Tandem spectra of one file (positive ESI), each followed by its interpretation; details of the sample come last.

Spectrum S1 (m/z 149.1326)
{53.039, 1}
{55.055, 3} (C4H7+ loss of C7H10)
{67.055, 10} (C5H7+ loss of C6H10)
{69.070, 8} (C5H9+ loss of C6H8)
{79.055, 26} (C6H7+ loss of C5H10)
{81.070, 36} (C6H9+ loss of C5H8)
{83.086, 3} (C6H11+ loss of C5H6)
{89.940, 2}
{91.054, 8} (C7H7+ loss of C4H10)
{93.070, 52} (C7H9+ loss of C4H8)
{95.086, 7} (C7H11+ loss of C4H6)
{105.070, 4} (C8H9+ loss of C3H8)
{107.049, 5}
{107.086, 44} (C8H11+ loss of C3H6)
{107.950, 1}
{121.029, 4}
{121.065, 4}
{121.101, 21} (C9H13+ loss of C2H4)
{122.019, 2}
{125.962, 2}
{130.967, 2}
{149.133, 100} (C11H17+ precursor)
-> The ion is C11H17+. RT 4.9 min.

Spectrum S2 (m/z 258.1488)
{67.055, 6} (C5H7+)
{81.070, 6} (C6H9+)
{95.086, 7} (C7H11+)
{118.065, 10} (C8H8N+)
{130.065, 11} (C9H8N+)
{142.066, 5} (C10H8N+)
{144.081, 4}
{145.053, 8}
{146.060, 6} (C9H8NO+)
{156.081, 6} (C11H10N+)
{170.061, 4}
{170.097, 11} (C12H12N+ loss of C4H8O2)
{182.097, 6} (C13H12N+ loss of C3H8O2)
{183.105, 4}
{184.075, 5} (C12H10NO+ loss of C4H10O)
{184.112, 4}
{196.113, 3}
{198.128, 3}
{212.144, 13} (C15H18N+ loss of CH2O2)
{240.139, 100} (C16H18NO+ loss of H2O)
{241.142, 10}
{258.149, 59} (C16H20NO2+ precursor)
-> Ion C16H20NO2+, likely [M+H]+ of C16H19NO2; structure open. RT 4.9 min.

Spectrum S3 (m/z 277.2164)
{67.055, 20} (C5H7+)
{79.055, 11} (C6H7+)
{81.070, 32} (C6H9+)
{91.054, 9} (C7H7+)
{93.070, 51} (C7H9+)
{95.086, 19} (C7H11+)
{97.065, 17} (C6H9O+)
{99.081, 9} (C6H11O+)
{105.070, 18} (C8H9+)
{107.086, 35} (C8H11+)
{119.086, 8} (C9H11+)
{121.102, 26} (C9H13+)
{125.060, 19} (C7H9O2+)
{131.085, 8} (C10H11+)
{133.101, 8} (C10H13+)
{135.117, 21} (C10H15+)
{147.117, 10} (C11H15+)
{149.133, 24} (C11H17+)
{159.117, 9} (C12H15+)
{163.112, 8} (C11H15O+)
{259.206, 7} (C18H27O+ loss of H2O)
{277.216, 100} (C18H29O2+ precursor)
-> The ion is C18H29O2+. RT 4.9 min.

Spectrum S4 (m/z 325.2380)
{55.018, 47} (C3H3O+)
{55.055, 10} (C4H7+)
{83.086, 11} (C6H11+)
{86.115, 7}
{93.070, 7} (C7H9+)
{111.081, 100} (C7H11O+)
{119.086, 7} (C9H11+)
{121.101, 14} (C9H13+)
{145.102, 11} (C11H13+)
{149.097, 15} (C10H13O+)
{159.117, 7} (C12H15+)
{169.909, 7}
{242.966, 8}
{263.060, 8}
{270.953, 7}
{310.695, 7}
{314.358, 7}
-> The ion is C19H33O4+. RT 5.0 min.

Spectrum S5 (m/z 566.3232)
{60.081, 5} (C3H10N+)
{86.097, 23} (C5H12N+)
{104.107, 60} (C5H14NO+)
{125.000, 9}
{184.074, 100}
{185.077, 2}
{566.328, 3} (C28H50NNaO7P+ precursor)
-> The ion is C28H50NNaO7P+. Class: Glycerophospholipids. RT 5.0 min.

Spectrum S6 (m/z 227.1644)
{67.055, 75} (C5H7+)
{69.070, 20} (C5H9+)
{79.055, 30} (C6H7+)
{81.070, 100} (C6H9+)
{83.086, 33} (C6H11+)
{91.055, 36} (C7H7+)
{93.070, 56} (C7H9+)
{95.086, 43} (C7H11+)
{97.065, 22} (C6H9O+)
{97.101, 42} (C7H13+)
{107.086, 48} (C8H11+)
{111.081, 18} (C7H11O+)
{117.070, 18} (C9H9+)
{121.101, 24} (C9H13+)
{125.096, 38} (C8H13O+)
{131.086, 19} (C10H11+ loss of C3H12O3)
{133.101, 23} (C10H13+ loss of C3H10O3)
{135.117, 28} (C10H15+ loss of C3H8O3)
{149.133, 61} (C11H17+ loss of C2H6O3)
{159.117, 46} (C12H15+ loss of CH8O3)
{171.081, 18}
{189.113, 29}
-> Ion C13H23O3+, likely [M+H]+ of C13H22O3; structure open. Class: Fatty Acyls. RT 5.1 min.

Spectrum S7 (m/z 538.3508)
{60.081, 5} (C3H10N+)
{86.097, 20} (C5H12N+)
{104.107, 85} (C5H14NO+)
{125.000, 8} (C2H6O4P+)
{184.074, 100} (C5H15NO4P+)
{185.077, 4}
{520.342, 12} (C26H51NO7P+ loss of H2O)
-> [M+H]+ of LPC 18:1;O, C26H52NO8P. RT 5.1 min.

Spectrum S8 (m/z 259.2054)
{67.055, 14} (C5H7+)
{81.070, 14} (C6H9+)
{95.086, 14} (C7H11+)
{105.070, 33} (C8H9+)
{117.070, 15} (C9H9+)
{119.086, 18} (C9H11+)
{131.086, 19} (C10H11+)
{133.101, 14} (C10H13+)
{143.086, 17} (C11H11+)
{145.101, 36} (C11H13+)
{147.117, 25} (C11H15+)
{157.102, 17} (C12H13+)
{159.117, 14} (C12H15+)
{161.133, 29} (C12H17+ loss of C6H10O)
{171.117, 21} (C13H15+ loss of C5H12O)
{173.133, 16} (C13H17+ loss of C5H10O)
{175.112, 12} (C12H15O+ loss of C6H12)
{175.148, 18} (C13H19+ loss of C5H8O)
{185.133, 17} (C14H17+ loss of C4H10O)
{199.149, 14} (C15H19+ loss of C3H8O)
{241.195, 41} (C18H25+ loss of H2O)
{259.206, 100} (C18H27O+ precursor)
-> The ion is C18H27O+. Class: Fatty Acyls. RT 5.1 min.

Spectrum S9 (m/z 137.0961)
{55.935, 3}
{67.055, 34} (C5H7+ loss of C4H6O)
{69.034, 3} (C4H5O+ loss of C5H8)
{69.070, 2} (C5H9+ loss of C4H4O)
{70.942, 2}
{79.055, 8} (C6H7+ loss of C3H6O)
{81.034, 7} (C5H5O+ loss of C4H8)
{81.070, 23} (C6H9+ loss of C3H4O)
{91.054, 22} (C7H7+ loss of C2H6O)
{93.070, 17} (C7H9+ loss of C2H4O)
{94.073, 3}
{95.049, 9} (C6H7O+ loss of C3H6)
{95.086, 21} (C7H11+ loss of C2H2O)
{96.045, 9}
{107.086, 2} (C8H11+ loss of CH2O)
{109.065, 11} (C7H9O+ loss of C2H4)
{109.076, 2}
{109.101, 17} (C8H13+ loss of CO)
{111.969, 4}
{119.050, 2}
{119.086, 14} (C9H11+ loss of H2O)
{137.097, 100} (C9H13O+ precursor)
-> The ion is C9H13O+. RT 5.1 min.

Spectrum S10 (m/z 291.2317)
{67.055, 21} (C5H7+)
{79.055, 22} (C6H7+)
{81.070, 34} (C6H9+)
{91.054, 14} (C7H7+)
{93.070, 50} (C7H9+)
{95.086, 26} (C7H11+)
{105.070, 15} (C8H9+)
{107.086, 37} (C8H11+)
{119.086, 20} (C9H11+)
{121.101, 37} (C9H13+)
{133.101, 22} (C10H13+)
{135.117, 48} (C10H15+)
{147.117, 35} (C11H15+)
{149.133, 35} (C11H17+)
{161.133, 18} (C12H17+)
{163.149, 19} (C12H19+)
{171.117, 16}
{175.148, 21} (C13H19+)
{217.196, 35} (C16H25+ loss of C3H6O2)
{241.195, 20} (C18H25+ loss of CH6O2)
{259.206, 34} (C18H27O+ loss of CH4O)
{291.232, 100} (C19H31O2+ precursor)
-> The ion is C19H31O2+. Class: Fatty Acyls. RT 5.1 min.

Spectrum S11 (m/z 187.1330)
{55.055, 3}
{57.034, 2}
{59.050, 4} (C3H7O+)
{67.055, 64} (C5H7+)
{71.050, 3}
{81.070, 7} (C6H9+)
{83.086, 7} (C6H11+)
{85.065, 4}
{88.022, 4}
{91.054, 5} (C7H7+ loss of C3H12O3)
{93.070, 3}
{95.086, 8} (C7H11+ loss of C3H8O3)
{109.101, 100} (C8H13+ loss of C2H6O3)
{110.105, 4}
{111.081, 4}
{119.086, 9} (C9H11+ loss of CH8O3)
{131.086, 2}
{137.096, 5} (C9H13O+ loss of CH6O2)
{145.102, 2}
{155.107, 8} (C9H15O2+ loss of CH4O)
{173.118, 19} (C9H17O3+ loss of CH2)
-> Ion C10H19O3+, likely [M+H]+ of C10H18O3; structure open. RT 5.1 min.
Candidates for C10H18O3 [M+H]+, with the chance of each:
  0.18 Methyl 9-oxononanoate, COC(=O)CCCCCCCC=O
  0.82 none of these

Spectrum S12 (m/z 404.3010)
{67.055, 34} (C5H7+)
{71.086, 63} (C5H11+)
{81.070, 29} (C6H9+)
{83.086, 25} (C6H11+)
{93.070, 26} (C7H9+)
{97.101, 46} (C7H13+)
{99.081, 58} (C6H11O+)
{107.086, 24} (C8H11+)
{109.102, 10} (C8H13+)
{125.096, 62} (C8H13O+)
{140.144, 100} (C9H18N+)
{173.118, 56} (C9H17O3+)
{189.113, 44} (C9H17O4+)
{227.128, 60}
{229.144, 48} (C12H21O4+)
{245.139, 27} (C12H21O5+)
{253.179, 10}
{277.218, 24} (C18H29O2+)
{286.202, 42} (C15H28NO4+)
{351.254, 18} (C21H35O4+ loss of 2 H2O + NH3)
{368.279, 20} (C21H38NO4+ loss of 2 H2O)
{386.290, 25} (C21H40NO5+ loss of H2O)
-> Best ion formula, uncertain: C21H42NO6+. RT 5.2 min.

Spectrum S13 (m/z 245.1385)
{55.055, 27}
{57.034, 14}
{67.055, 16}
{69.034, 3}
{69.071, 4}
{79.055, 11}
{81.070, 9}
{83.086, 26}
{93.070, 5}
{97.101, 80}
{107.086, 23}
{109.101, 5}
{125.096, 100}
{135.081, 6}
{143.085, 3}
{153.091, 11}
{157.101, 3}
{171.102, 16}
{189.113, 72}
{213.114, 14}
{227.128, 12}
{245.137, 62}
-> No annotation. RT 5.2 min.

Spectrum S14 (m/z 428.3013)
{67.055, 13} (C5H7+)
{70.024, 11}
{95.049, 17} (C6H7O+)
{100.112, 17} (C6H14N+)
{111.044, 13} (C6H7O2+)
{142.123, 19} (C8H16NO+)
{184.075, 14}
{276.232, 20} (C18H30NO+)
{293.007, 13}
{351.389, 15}
{368.282, 100} (C21H38NO4+ loss of C2H4O2)
{410.291, 29} (C23H40NO5+ loss of H2O)
-> The ion is C23H42NO6+. RT 5.3 min.

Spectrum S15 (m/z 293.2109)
{57.070, 7} (C4H9+)
{67.055, 10} (C5H7+)
{79.055, 11} (C6H7+)
{81.070, 26} (C6H9+)
{83.086, 8} (C6H11+)
{93.070, 25} (C7H9+)
{95.049, 24} (C6H7O+)
{95.085, 19} (C7H11+)
{107.049, 9} (C7H7O+)
{107.086, 11} (C8H11+)
{119.086, 9} (C9H11+)
{121.101, 9} (C9H13+)
{137.097, 9} (C9H13O+)
{145.101, 7} (C11H13+)
{147.118, 7} (C11H15+)
{149.096, 8} (C10H13O+)
{151.112, 28} (C10H15O+)
{159.118, 9} (C12H15+)
{163.112, 34} (C11H15O+)
{165.128, 8} (C11H17O+)
{275.200, 34} (C18H27O2+ loss of H2O)
{293.211, 100} (C18H29O3+ precursor)
-> The ion is C18H29O3+. RT 5.3 min.

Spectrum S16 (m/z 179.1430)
{56.965, 18}
{67.055, 18} (C5H7+)
{79.055, 15} (C6H7+)
{81.070, 56} (C6H9+ loss of C6H10O)
{91.054, 12} (C7H7+ loss of C5H12O)
{93.070, 15} (C7H9+ loss of C5H10O)
{95.086, 28} (C7H11+ loss of C5H8O)
{97.065, 12} (C6H9O+ loss of C6H10)
{97.991, 14}
{99.081, 16} (C6H11O+ loss of C6H8)
{105.070, 9} (C8H9+ loss of C4H10O)
{109.101, 7} (C8H13+ loss of C4H6O)
{113.964, 9}
{116.002, 7}
{119.049, 6}
{119.086, 12} (C9H11+ loss of C3H8O)
{133.101, 15} (C10H13+ loss of C2H6O)
{140.951, 7}
{155.975, 20}
{156.970, 8}
{161.133, 37} (C12H17+ loss of H2O)
{179.143, 100} (C12H19O+ precursor)
-> The ion is C12H19O+. RT 5.3 min.

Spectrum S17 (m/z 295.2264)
{55.055, 27} (C4H7+)
{67.055, 86} (C5H7+)
{69.070, 22} (C5H9+)
{71.086, 28} (C5H11+)
{79.055, 27} (C6H7+)
{81.070, 46} (C6H9+)
{83.086, 23} (C6H11+)
{93.070, 39} (C7H9+)
{95.049, 22} (C6H7O+)
{95.086, 42} (C7H11+)
{97.101, 50} (C7H13+)
{99.081, 24} (C6H11O+)
{107.086, 43} (C8H11+)
{109.101, 42} (C8H13+)
{121.101, 30} (C9H13+)
{125.096, 49} (C8H13O+)
{135.117, 30} (C10H15+)
{147.117, 23} (C11H15+)
{151.112, 43} (C10H15O+)
{161.133, 23} (C12H17+)
{277.216, 100} (C18H29O2+ loss of H2O)
{295.227, 29} (C18H31O3+ precursor)
-> The ion is C18H31O3+. RT 5.4 min.

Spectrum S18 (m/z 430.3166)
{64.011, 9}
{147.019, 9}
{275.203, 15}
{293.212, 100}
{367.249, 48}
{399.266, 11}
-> No confident match or formula. RT 5.4 min.

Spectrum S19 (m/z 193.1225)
{55.055, 8} (C4H7+)
{58.066, 20}
{67.055, 13} (C5H7+)
{79.055, 16} (C6H7+)
{81.034, 100} (C5H5O+)
{81.070, 16} (C6H9+)
{83.085, 17} (C6H11+)
{91.054, 19} (C7H7+)
{93.070, 16} (C7H9+)
{95.049, 40} (C6H7O+ loss of C6H10O)
{105.070, 17} (C8H9+ loss of C4H8O2)
{107.049, 14} (C7H7O+ loss of C5H10O)
{111.968, 15}
{119.086, 15} (C9H11+ loss of C3H6O2)
{129.070, 13} (C10H9+ loss of C2H8O2)
{131.086, 16} (C10H11+ loss of C2H6O2)
{133.101, 32} (C10H13+ loss of C2H4O2)
{135.044, 52} (C8H7O2+ loss of C4H10)
{147.117, 10} (C11H15+ loss of CH2O2)
{157.101, 17} (C12H13+ loss of 2 H2O)
{175.112, 14} (C12H15O+ loss of H2O)
{193.122, 35} (C12H17O2+ precursor)
-> The ion is C12H17O2+. RT 5.5 min.

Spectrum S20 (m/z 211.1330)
{55.055, 12} (C4H7+)
{67.055, 28} (C5H7+)
{69.070, 11} (C5H9+)
{79.055, 27} (C6H7+)
{81.034, 100} (C5H5O+)
{81.070, 28} (C6H9+)
{83.049, 35} (C5H7O+)
{83.086, 47} (C6H11+)
{91.054, 33} (C7H7+)
{95.049, 33} (C6H7O+)
{95.086, 11} (C7H11+)
{111.081, 12} (C7H11O+)
{119.086, 14} (C9H11+ loss of C3H8O3)
{128.951, 43}
{129.070, 12} (C10H9+ loss of C2H10O3)
{131.086, 14} (C10H11+ loss of C2H8O3)
{146.961, 14}
{147.117, 14} (C11H15+ loss of CH2O2 + H2O)
{157.101, 29} (C12H13+ loss of 3 H2O)
{175.113, 24} (C12H15O+ loss of 2 H2O)
{193.122, 44} (C12H17O2+ loss of H2O)
{211.132, 13} (C12H19O3+ precursor)
-> The ion is C12H19O3+. RT 5.5 min.

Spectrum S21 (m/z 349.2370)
{67.055, 8} (C5H7+)
{69.070, 4} (C5H9+)
{71.086, 7} (C5H11+)
{81.070, 8} (C6H9+)
{83.049, 5} (C5H7O+)
{85.065, 6} (C5H9O+)
{91.055, 6} (C7H7+)
{101.060, 38} (C5H9O2+)
{129.055, 19} (C6H9O3+)
{131.050, 5} (C9H7O+)
{131.086, 5} (C10H11+)
{201.128, 6} (C14H17O+)
{245.190, 10} (C17H25O+)
{273.184, 6} (C18H25O2+ loss of C3H8O2)
{275.203, 6}
{317.213, 8} (C20H29O3+ loss of CH4O)
{349.237, 100} (C21H33O4+ precursor)
-> The ion is C21H33O4+. RT 5.5 min.
Candidates, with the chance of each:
  0.06 Prostaglandin E2 methyl ester, CCCCCC(O)C=CC1C(O)CC(=O)C1CC=CCCCC(=O)OC as [M+H-H2O]+
  0.04 CCCCCC(O)C=CC1C(O)CC2OC(=CCCCC(=O)OC)CC21 as [M+H-H2O]+
  0.03 6-oxo-6-(9-phenylnonoxy)hexanoic acid, O=C(O)CCCCC(=O)OCCCCCCCCCc1ccccc1 as [M+H]+
  0.87 none of these

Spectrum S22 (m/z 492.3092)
{60.081, 4}
{86.097, 20} (C5H12N+)
{94.963, 2}
{104.107, 74} (C5H14NO+)
{131.154, 2}
{184.074, 100} (C5H15NO4P+)
{315.212, 2}
{492.307, 6} (C24H47NO7P+ precursor)
-> lysophosphatidylcholine; LPC 16:2; C24H46NO7P; [M+H]+. RT 5.5 min.

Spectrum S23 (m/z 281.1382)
{55.055, 3}
{57.034, 16} (C3H5O+)
{61.029, 9} (C2H5O2+)
{67.055, 3}
{69.034, 38} (C4H5O+)
{81.034, 3}
{83.049, 14} (C5H7O+)
{85.029, 14} (C4H5O2+)
{91.039, 11} (C3H7O3+)
{95.086, 2}
{105.070, 2}
{107.086, 48} (C8H11+)
{111.044, 10} (C6H7O2+)
{119.086, 10} (C9H11+)
{129.055, 12} (C6H9O3+)
{135.081, 100} (C9H11O+)
{147.066, 7} (C6H11O4+)
-> The ion is C15H21O5+. RT 5.6 min.
Candidates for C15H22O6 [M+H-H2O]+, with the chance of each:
  0.27 Cc1ccc(C2OC(CO)C(O)C(C(O)CO)O2)cc1C
  0.09 Cc1ccc(C2OCC(O)C(C(O)C(O)CO)O2)cc1C
  0.07 Cc1ccc(C2OCC(O)C(C(O)C(O)CO)O2)c(C)c1
  0.57 none of these

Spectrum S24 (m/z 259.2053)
{67.055, 7} (C5H7+)
{81.070, 12} (C6H9+)
{91.054, 7} (C7H7+)
{99.081, 6} (C6H11O+)
{105.070, 27} (C8H9+)
{117.070, 7} (C9H9+)
{119.086, 14} (C9H11+)
{129.070, 7} (C10H9+)
{133.102, 7} (C10H13+)
{143.086, 7} (C11H11+)
{145.102, 19} (C11H13+)
{147.117, 8} (C11H15+)
{157.103, 7}
{159.118, 16} (C12H15+)
{161.133, 21} (C12H17+ loss of C6H10O)
{171.117, 17} (C13H15+ loss of C5H12O)
{173.133, 20} (C13H17+ loss of C5H10O)
{175.149, 15} (C13H19+ loss of C5H8O)
{185.133, 17} (C14H17+ loss of C4H10O)
{199.148, 7} (C15H19+ loss of C3H8O)
{241.196, 36} (C18H25+ loss of H2O)
{259.205, 100} (C18H27O+ precursor)
-> The ion is C18H27O+. Class: Fatty Acyls. RT 5.6 min.

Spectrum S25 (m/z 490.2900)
{86.097, 20} (C5H12N+)
{104.107, 100} (C5H14NO+)
{114.889, 2}
{146.982, 19} (C2H5NaO4P+)
{184.074, 7}
{285.243, 10} (C17H33O3+)
{285.956, 2}
{431.218, 39} (C19H37NaO7P+ loss of C3H9N)
{490.289, 8} (C22H46NNaO7P+ precursor)
-> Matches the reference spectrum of LPC 14:0: C22H46NO7P, ion [M+Na]+. (lysophosphatidylcholine). RT 5.6 min.

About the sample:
Organism: Mus musculus
Mass spectrometer: Q Exactive
Preparation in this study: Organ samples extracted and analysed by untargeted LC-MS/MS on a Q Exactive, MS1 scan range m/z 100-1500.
Sample metadata: sex: female
Title: ABX 3D Mouse Plates 22-28
Keywords: 3DMouse
